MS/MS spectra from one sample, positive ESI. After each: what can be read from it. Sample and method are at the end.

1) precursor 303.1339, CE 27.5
110.0605(6) C6H8NO+
120.0447(13) C7H6NO+
122.0603(4)
124.0760(4) C7H10NO+
134.0602(3)
140.0708(7) C7H10NO2+
141.0786(6)
142.0863(17) C7H12NO2+
162.0550(100) C9H8NO2+
257.0073(3)
258.1127(3)
261.1234(8) C14H17N2O3+ (loss of C2H2O)
286.1074(3)
303.1336(10) C16H19N2O4+ precursor
-> Ion C16H19N2O4+, likely [M+H]+ of C16H18N2O4; structure open.

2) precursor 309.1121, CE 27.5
119.0495(19) C8H7O+
135.0442(100) C8H7O2+
147.0441(67) C9H7O2+
161.0598(11) C10H9O2+
187.0755(16) C12H11O2+
190.0776(23) C15H10+•
191.0856(69) C15H11+
219.0805(81) C16H11O+ (loss of C3H6O3)
247.0757(26) C17H11O2+ (loss of C2H6O2)
249.0912(72) C17H13O2+ (loss of C2H4O2)
251.1067(12) C17H15O2+ (loss of C2H2O2)
277.0860(51) C18H13O3+ (loss of CH4O)
279.1016(15) C18H15O3+ (loss of CH2O)
309.1121(51) C19H17O4+ precursor
-> Composition C19H17O4+; not identified further.

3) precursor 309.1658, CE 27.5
70.0658(4) C4H8N+
81.0341(9) C5H5O+
82.0659(12) C5H8N+
84.0815(100) C5H10N+
96.0451(8) C5H6NO+
110.0606(6) C6H8NO+
128.0708(35) C6H10NO2+
130.0865(22) C6H12NO2+ (piece *CCCCC(N)C(=O)O)
147.1130(5) C6H15N2O2+ (piece *NCCCCC(N)C(=O)O)
159.1132(5)
225.1235(37) C11H17N2O3+ (loss of CH8O4)
273.1459(17) C12H21N2O5+ (loss of 2 H2O)
291.1550(12) C12H23N2O6+ (loss of H2O)
309.1653(20) C12H25N2O7+ precursor
-> C12H24N2O7, seen as [M+H]+. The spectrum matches fructosyl-lysine, NC(CCCCNCC(=O)C(O)C(O)C(O)CO)C(=O)O (MSI level 2). No standard was run, so an isomer is possible.

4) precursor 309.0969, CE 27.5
69.0343(4)
81.0342(9) C5H5O+
85.0291(4)
91.0548(11) C7H7+
109.0287(3)
119.0495(26) C8H7O+
147.0441(100) C9H7O2+
165.0547(3)
291.0860(7) C15H15O6+ (loss of H2O)
-> Composition C15H17O7+; not identified further.

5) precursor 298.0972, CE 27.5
61.0115(4) C2H5S+
75.0270(2) C3H7S+
97.0291(2) C5H5O2+
136.0619(100) C5H6N5+ protonated adenine
153.0183(2)
154.0216(2)
298.0967(3) C11H16N5O3S+ precursor
-> 5'-methylthioadenosine, C11H15N5O3S, [M+H]+, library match (level 2). SMILES CSCC1OC(n2cnc3c(N)ncnc32)C(O)C1O.

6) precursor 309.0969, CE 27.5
69.0343(6) C4H5O+
81.0342(8) C5H5O+
85.0291(2)
91.0548(10) C7H7+
109.0289(4)
119.0495(24) C8H7O+
127.0393(3)
147.0441(100) C9H7O2+
165.0545(2)
291.0865(8) C15H15O6+ (loss of H2O)
-> Composition C15H17O7+; not identified further.

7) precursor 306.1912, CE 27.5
57.0345(2)
61.0294(3)
69.0343(11) C4H5O+
81.0344(3)
84.0815(27) C5H10N+
85.0291(12) C4H5O2+
97.0290(4)
98.0969(3)
124.1125(3)
126.1280(19) C8H16N+
127.0392(2)
144.1384(100) C8H18NO+
248.1489(3)
306.1912(73) C14H28NO6+ precursor
-> Ion C14H28NO6+, likely [M+H]+ of C14H27NO6; structure open.

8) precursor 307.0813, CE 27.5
135.0442(3) C8H7O2+
139.0391(100) C7H7O3+
151.0393(4) C8H7O3+
159.0441(2) C10H7O2+
163.0392(9) C9H7O3+
177.0551(2) C10H9O3+
181.0497(5) C9H9O4+ (piece *C1Oc2cc(O)cc(O)c2CC1O)
195.0654(3) C10H11O4+
-> Level 2: Epigallocatechin | C15H14O7 | [M+H]+ | Oc1cc(O)c2c(c1)OC(c1cc(O)c(O)c(O)c1)C(O)C2.

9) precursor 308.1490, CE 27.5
105.0702(8) C8H9+
119.0495(8) C8H7O+
147.0440(15) C9H7O2+
174.1280(10) C12H16N+
186.1276(7) C13H16N+
202.0877(5)
202.1227(76) C13H16NO+
204.1393(6) C13H18NO+
230.1176(86) C14H16NO2+ (loss of C2H6O3)
248.1283(100) C14H18NO3+ (loss of C2H4O2)
258.1127(13) C15H16NO3+ (loss of CH6O2)
262.1439(11) C15H20NO3+ (loss of CH2O2)
276.1232(69) C15H18NO4+ (loss of CH4O)
290.1389(19) C16H20NO4+ (loss of H2O)
-> Ion C16H22NO5+, likely [M+H]+ of C16H21NO5; structure open.
Chance of each structure for C16H21NO5 [M+H]+: C=CCN1C(=O)C(CC(=O)O)C2(C(=O)OC)CCCCC=C12: 6% | COC(=O)C12CCCCC3=C1N(CCC3)C(=O)C2CC(=O)O: 4% | not listed: 90%

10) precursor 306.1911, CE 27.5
57.0343(2)
61.0293(2)
67.0551(2)
69.0343(6) C4H5O+
84.0815(26) C5H10N+
85.0291(10) C4H5O2+
97.0290(5) C5H5O2+
126.1280(20) C8H16N+
127.0393(2)
144.1384(100) C8H18NO+
248.1504(3)
306.1912(67) C14H28NO6+ precursor
-> Ion C14H28NO6+, likely [M+H]+ of C14H27NO6; structure open.

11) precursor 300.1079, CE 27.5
94.0658(3)
138.0551(100) C7H8NO2+
300.1079(23) C13H18NO7+ precursor
-> Composition C13H18NO7+; not identified further.

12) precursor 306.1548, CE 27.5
69.0343(9) C4H5O+
81.0705(2)
84.0451(59) C4H6NO+
85.0291(6) C4H5O2+
125.0964(10) C8H13O+
126.0916(14) C7H12NO+
142.1226(4)
144.1020(100) C7H14NO2+
147.0805(4) C10H11O+
-> Composition C13H24NO7+; not identified further.

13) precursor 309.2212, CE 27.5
81.0706(50) C6H9+
91.0548(38) C7H7+
93.0705(65) C7H9+
95.0497(47) C6H7O+
95.0861(54) C7H11+
105.0704(80) C8H9+
107.0859(40) C8H11+
119.0858(73) C9H11+
121.1015(94) C9H13+
131.0858(36) C10H11+
133.1013(47) C10H13+
145.1013(50) C11H13+
157.1012(37) C12H13+
309.2210(100) C22H29O+ precursor
-> Composition C22H29O+; not identified further.

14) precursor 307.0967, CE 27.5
135.0442(8) C8H7O2+
137.0599(6) C8H9O2+
178.0777(9)
189.0699(7) C15H9+
190.0780(12) C15H10+•
206.0728(18) C15H10O+•
218.0727(8)
221.0963(25) C16H13O+ (loss of C3H2O3)
234.0676(13) C16H10O2+•
248.0833(11) C17H12O2+•
249.0911(25) C17H13O2+ (loss of C2H2O2)
264.0784(8)
279.1018(100) C18H15O3+ (loss of CO)
307.0966(65) C19H15O4+ precursor
-> Composition C19H15O4+; not identified further.

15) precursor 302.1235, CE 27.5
69.0344(17) C4H5O+
85.0290(100) C4H5O2+
97.0291(40) C5H5O2+
109.0288(12) C6H5O2+
122.0603(11) C7H8NO+
127.0389(20) C6H7O3+
136.0759(20) C8H10NO+
140.0708(61) C7H10NO2+
152.0707(22) C8H10NO2+
164.0707(26) C9H10NO2+
178.0867(21) C10H12NO2+
182.0813(96) C9H12NO3+
201.0188(12)
206.0810(41) C11H12NO3+ (loss of C2H8O4)
-> Ion C13H20NO7+, likely [M+H]+ of C13H19NO7; structure open.
Chance of each structure for C13H19NO7 [M+H]+: CCC1=C(C)C(=O)N(C2OC(CO)C(O)C(O)C2O)C1=O: 35% | not listed: 65%

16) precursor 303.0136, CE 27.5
145.0288(2)
173.0234(5)
191.0339(3)
201.0183(12)
203.0346(2) C11H7O4+ (loss of C3O4)
219.0290(2) C11H7O5+ (loss of C3O3)
229.0132(10)
231.0286(2) C12H7O5+ (loss of C2O3)
247.0239(9) C12H7O6+ (loss of C2O2)
257.0082(19)
259.0235(2) C13H7O6+ (loss of CO2)
275.0186(17) C13H7O7+ (loss of CO)
285.0033(14)
303.0138(100) C14H7O8+ precursor
-> [M+H]+, C14H6O8, O=c1oc2c(O)c(O)cc3c(=O)oc4c(O)c(O)cc1c4c23, Ellagic acid [level 2] A positional isomer or stereoisomer could give the same spectrum.

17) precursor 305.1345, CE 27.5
56.0504(7)
70.0659(21) C4H8N+
86.0607(26) C4H8NO+
103.0394(8) C4H7O3+ (piece *CCC(O)C(=O)O)
114.0553(76) C5H8NO2+ (piece *CN1CCC1C(=O)O)
130.0501(7) C5H8NO3+
142.0864(24) C7H12NO2+
146.0813(9) C6H12NO3+
158.0813(13) C7H12NO3+
186.0762(100) C8H12NO4+ (piece *C(CCN1CCC1C(=O)O)C(=O)O)
204.0867(10) C8H14NO5+ (piece *CCC(NCCC(O)C(=O)O)C(=O)O)
241.1184(7) C11H17N2O4+ (loss of CH2O2 + H2O)
287.1237(53) C12H19N2O6+ (loss of H2O)
305.1342(22) C12H21N2O7+ precursor
-> Neutral formula C12H20N2O7 ([M+H]+); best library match Deoxymugineic acid (DMA), SMILES O=C(O)C(O)CCNC(CCN1CCC1C(=O)O)C(=O)O. Stereochemistry is not determined.

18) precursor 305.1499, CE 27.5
91.0548(5) C7H7+
93.0704(4)
103.0548(9) C8H7+
124.0759(9) C7H10NO+
131.0493(44) C9H7O+
136.0759(100) C8H10NO+
137.0596(3)
152.0708(18) C8H10NO2+
164.0708(73) C9H10NO2+
182.0817(12) C9H12NO3+
202.1230(12) C13H16NO+
245.1650(12)
287.1388(4)
305.1485(4) C16H21N2O4+ precursor
-> Composition C16H21N2O4+; not identified further.

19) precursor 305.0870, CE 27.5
56.9657(12)
69.0343(12) C4H5O+
85.0290(28) C4H5O2+
97.0289(35) C5H5O2+
98.9760(7)
114.0553(11)
125.0236(100) C6H5O3+
125.1158(6)
127.0390(6) C6H7O3+
143.0341(73) C6H7O4+
186.0764(15)
202.0598(5)
223.0127(5)
287.1249(8)
-> Ion C12H17O9+, likely [M+H]+ of C12H16O9; structure open.

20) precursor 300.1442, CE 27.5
124.1123(100) C8H14N+
136.1121(9) C9H14N+
152.1070(16) C9H14NO+
164.0707(4) C9H10NO2+
164.1071(50) C10H14NO+
176.1063(3)
180.1022(5) C10H14NO2+
182.1177(28) C10H16NO2+
218.1184(3)
246.1127(3)
249.0996(5)
264.1230(41) C14H18NO4+ (loss of 2 H2O)
282.1337(26) C14H20NO5+ (loss of H2O)
300.1443(35) C14H22NO6+ precursor
-> Ion C14H22NO6+, likely [M+H]+ of C14H21NO6; structure open.

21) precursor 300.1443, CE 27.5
124.1121(12) C8H14N+
138.0550(46) C7H8NO2+
138.0911(10) C8H12NO+
160.1120(7) C11H14N+
174.0919(9) C11H12NO+
203.0704(13) C12H11O3+ (loss of C2H11NO3)
204.1022(7) C12H14NO2+ (loss of C2H8O4)
205.0862(9) C12H13O3+ (loss of C2H9NO3)
217.0861(13) C13H13O3+ (loss of CH9NO3)
222.1129(10) C12H16NO3+ (loss of C2H6O3)
240.1233(7) C12H18NO4+ (loss of C2H4O2)
264.1232(18) C14H18NO4+ (loss of 2 H2O)
282.1336(100) C14H20NO5+ (loss of H2O)
300.1435(69) C14H22NO6+ precursor
-> Ion C14H22NO6+, likely [M+H]+ of C14H21NO6; structure open.

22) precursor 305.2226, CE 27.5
81.0706(2)
95.0862(2)
105.0704(2)
107.0860(2)
123.0919(5) C7H11N2+
149.1073(2)
163.1232(7) C10H15N2+
164.1310(37) C10H16N2+•
204.1628(2)
245.2014(78) C16H25N2+ (loss of C2H4O2)
305.2223(100) C18H29N2O2+ precursor
-> Composition C18H29N2O2+; not identified further.

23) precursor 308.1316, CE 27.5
58.9958(5) C2H3S+
86.9907(3) C3H3OS+
100.0221(23) C4H6NS+
105.0010(6) C3H5O2S+
111.0266(4) C6H7S+
126.0374(10) C6H8NS+
139.0214(19) C7H7OS+
146.0271(25) C5H8NO2S+
147.0438(3) C9H7O2+
163.1121(3) C11H15O+
165.0371(43) C9H9OS+
206.0636(9) C11H12NOS+
252.0684(4) C12H14NO3S+ (loss of C4H8)
308.1316(100) C16H22NO3S+ precursor
-> C16H22NO3S+ fits the precursor and fragments; [M+H]+ of C16H21NO3S. Structure not assigned.

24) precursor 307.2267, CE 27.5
55.0188(53) C3H3O+
67.0551(65) C5H7+
69.0707(49) C5H9+
79.0550(55) C6H7+
81.0706(89) C6H9+
91.0549(56) C7H7+
93.0704(54) C7H9+
95.0861(44) C7H11+
97.0654(100) C6H9O+
105.0704(72) C8H9+
107.0494(36) C7H7O+
119.0859(36) C9H11+
133.1014(42) C10H13+
275.2006(88) C18H27O2+ (loss of CH4O)
-> Composition C19H31O3+; not identified further.
Chance of each structure for C19H30O3 [M+H]+: CCC=CCC1C(=O)C=CC1CCCCCCCC(=O)OC: 10% | not listed: 90%

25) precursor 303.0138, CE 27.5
122.0603(3)
137.0233(2)
145.0283(2)
153.0182(3)
162.0551(3)
173.0234(4)
201.0184(11)
229.0133(8)
229.0485(3)
247.0240(8) C12H7O6+ (loss of C2O2)
257.0082(18)
275.0187(17) C13H7O7+ (loss of CO)
285.0033(16)
303.0133(100) C14H7O8+ precursor
-> Level 2: Ellagic acid | C14H6O8 | [M+H]+ | O=c1oc2c(O)c(O)cc3c(=O)oc4c(O)c(O)cc1c4c23.

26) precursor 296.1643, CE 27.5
141.0101(7)
153.0184(6)
191.0854(4) C15H11+
207.0804(6) C15H11O+ (loss of C4H11NO)
219.0807(9) C16H11O+ (loss of C3H11NO)
221.0602(5)
221.0951(4)
233.0962(5) C17H13O+ (loss of C2H9NO)
234.1040(30) C17H14O+•
235.0755(31)
236.0827(5)
250.0989(51) C17H14O2+•
265.1223(100) C18H17O2+ (loss of CH5N)
296.1646(28) C19H22NO2+ precursor
-> Composition C19H22NO2+; not identified further.

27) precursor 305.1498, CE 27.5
91.0549(4)
93.0705(2)
122.0605(3)
124.0761(9) C7H10NO+
136.0758(100) C8H10NO+
152.0708(19) C8H10NO2+
164.0708(70) C9H10NO2+
170.0813(5) C8H12NO3+
182.0814(15) C9H12NO3+
287.1398(2)
-> Composition C16H21N2O4+; not identified further.

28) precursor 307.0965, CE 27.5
135.0442(9) C8H7O2+
178.0777(9)
189.0700(9) C15H9+
190.0777(11) C15H10+•
191.0854(4) C15H11+
206.0727(17) C15H10O+•
218.0728(8)
221.0962(25) C16H13O+ (loss of C3H2O3)
234.0675(10) C16H10O2+•
248.0833(11) C17H12O2+•
249.0911(26) C17H13O2+ (loss of C2H2O2)
264.0783(7)
279.1016(100) C18H15O3+ (loss of CO)
307.0964(65) C19H15O4+ precursor
-> Composition C19H15O4+; not identified further.

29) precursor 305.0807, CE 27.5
189.0699(44) C15H9+
190.0770(2)
191.0856(6) C15H11+
205.0651(2)
217.0650(43) C16H9O+ (loss of C3H4O3)
218.0722(2)
219.0806(7) C16H11O+ (loss of C3H2O3)
245.0596(6) C17H9O2+ (loss of C2H4O2)
246.0678(2)
247.0756(80) C17H11O2+ (loss of C2H2O2)
249.0916(2)
275.0703(100) C18H11O3+ (loss of CH2O)
305.0810(76) C19H13O4+ precursor
-> Composition C19H13O4+; not identified further.

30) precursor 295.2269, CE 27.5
55.0551(39) C4H7+
67.0551(85) C5H7+
69.0707(56) C5H9+
79.0550(51) C6H7+
81.0342(100) C5H5O+
81.0706(82) C6H9+
93.0704(63) C7H9+
95.0497(56) C6H7O+
95.0861(36) C7H11+
105.0705(33) C8H9+
107.0860(43) C8H11+
109.1016(32) C8H13+
151.1119(70) C10H15O+
277.2164(100) C18H29O2+ (loss of H2O)
-> Composition C18H31O3+; not identified further.

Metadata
Study organism: Punica granatum
MS platform: Q Exactive
Title: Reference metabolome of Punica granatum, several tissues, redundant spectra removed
